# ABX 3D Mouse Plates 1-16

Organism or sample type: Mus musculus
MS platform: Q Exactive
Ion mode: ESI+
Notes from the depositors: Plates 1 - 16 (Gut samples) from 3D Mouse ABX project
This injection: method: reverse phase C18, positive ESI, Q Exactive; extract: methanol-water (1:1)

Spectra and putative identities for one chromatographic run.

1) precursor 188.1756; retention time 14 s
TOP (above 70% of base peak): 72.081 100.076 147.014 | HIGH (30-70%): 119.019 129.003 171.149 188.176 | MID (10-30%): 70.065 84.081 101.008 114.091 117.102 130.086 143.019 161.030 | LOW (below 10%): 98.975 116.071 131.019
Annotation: Likely formula C9H21N3O ([M+H]+, ion C9H22N3O+). Estimated probability 1.00.
Possible structures for C9H21N3O [M+H]+ (probability): N1-Acetylspermidine, CC(=O)NCCCNCCCCN 0.16; none of these 0.84
Annotated peaks: 188.176 precursor; 171.149 C9H19N2O+ (loss of NH3); 117.102 C5H13N2O+ (loss of C4H9N); 114.091 C6H12NO+ (loss of C3H10N2); 100.076 C5H10NO+ (loss of C4H12N2); 84.081 C5H10N+; 72.081 C4H10N+; 70.065 C4H8N+

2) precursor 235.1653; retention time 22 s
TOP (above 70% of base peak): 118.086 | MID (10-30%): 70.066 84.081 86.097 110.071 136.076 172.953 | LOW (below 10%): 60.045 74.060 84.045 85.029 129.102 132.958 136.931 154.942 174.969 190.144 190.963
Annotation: The ion is C10H23N2O4+. Estimated probability 0.93.
Annotated peaks: 136.076 C8H10NO+ (loss of C2H13NO3); 129.102 C6H13N2O+; 118.086 C5H12NO2+; 86.097 C5H12N+; 85.029 C4H5O2+; 84.081 C5H10N+; 84.045 C4H6NO+; 74.060 C3H8NO+; 70.066 C4H8N+

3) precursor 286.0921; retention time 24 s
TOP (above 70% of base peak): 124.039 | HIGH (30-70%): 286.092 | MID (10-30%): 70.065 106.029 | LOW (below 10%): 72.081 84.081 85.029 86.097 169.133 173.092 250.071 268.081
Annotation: The ion is C12H16NO7+. Estimated probability 1.00.
Annotated peaks: 286.092 precursor; 250.071 C12H12NO5+ (loss of 2 H2O); 124.039 C6H6NO2+; 106.029 C6H4NO+; 86.097 C5H12N+; 85.029 C4H5O2+; 84.081 C5H10N+; 72.081 C4H10N+; 70.065 C4H8N+

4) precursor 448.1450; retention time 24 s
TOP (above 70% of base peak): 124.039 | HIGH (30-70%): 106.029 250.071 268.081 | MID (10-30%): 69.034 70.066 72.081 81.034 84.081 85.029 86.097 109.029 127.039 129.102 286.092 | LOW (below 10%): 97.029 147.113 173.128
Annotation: The ion is C18H26NO12+. Estimated probability 1.00.
Annotated peaks: 286.092 C12H16NO7+; 268.081 C12H14NO6+; 250.071 C12H12NO5+; 127.039 C6H7O3+; 124.039 C6H6NO2+; 109.029 C6H5O2+; 106.029 C6H4NO+; 97.029 C5H5O2+; 86.097 C5H12N+; 85.029 C4H5O2+; 84.081 C5H10N+; 81.034 C5H5O+; 72.081 C4H10N+; 70.066 C4H8N+; 69.034 C4H5O+

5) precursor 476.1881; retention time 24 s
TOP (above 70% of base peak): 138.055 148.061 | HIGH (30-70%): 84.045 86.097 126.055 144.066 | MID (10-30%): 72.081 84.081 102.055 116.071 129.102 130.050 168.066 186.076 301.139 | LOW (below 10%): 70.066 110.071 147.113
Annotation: Level 3: C19H29N3O11 | [M+H]+ | (anNAM)-Ae or isomer | CC(=O)NC1C2OCC(O2)C(O)C1OC(C)C(=O)NC(C)C(=O)NC(CCC(=O)O)C(=O)O.
Annotated peaks: 301.139 C13H21N2O6+; 186.076 C8H12NO4+; 168.066 C8H10NO3+; 148.061 C5H10NO4+; 144.066 C6H10NO3+; 138.055 C7H8NO2+; 130.050 C5H8NO3+; 129.102 C6H13N2O+; 126.055 C6H8NO2+; 116.071 C5H10NO2+; 102.055 C4H8NO2+; 84.081 C5H10N+
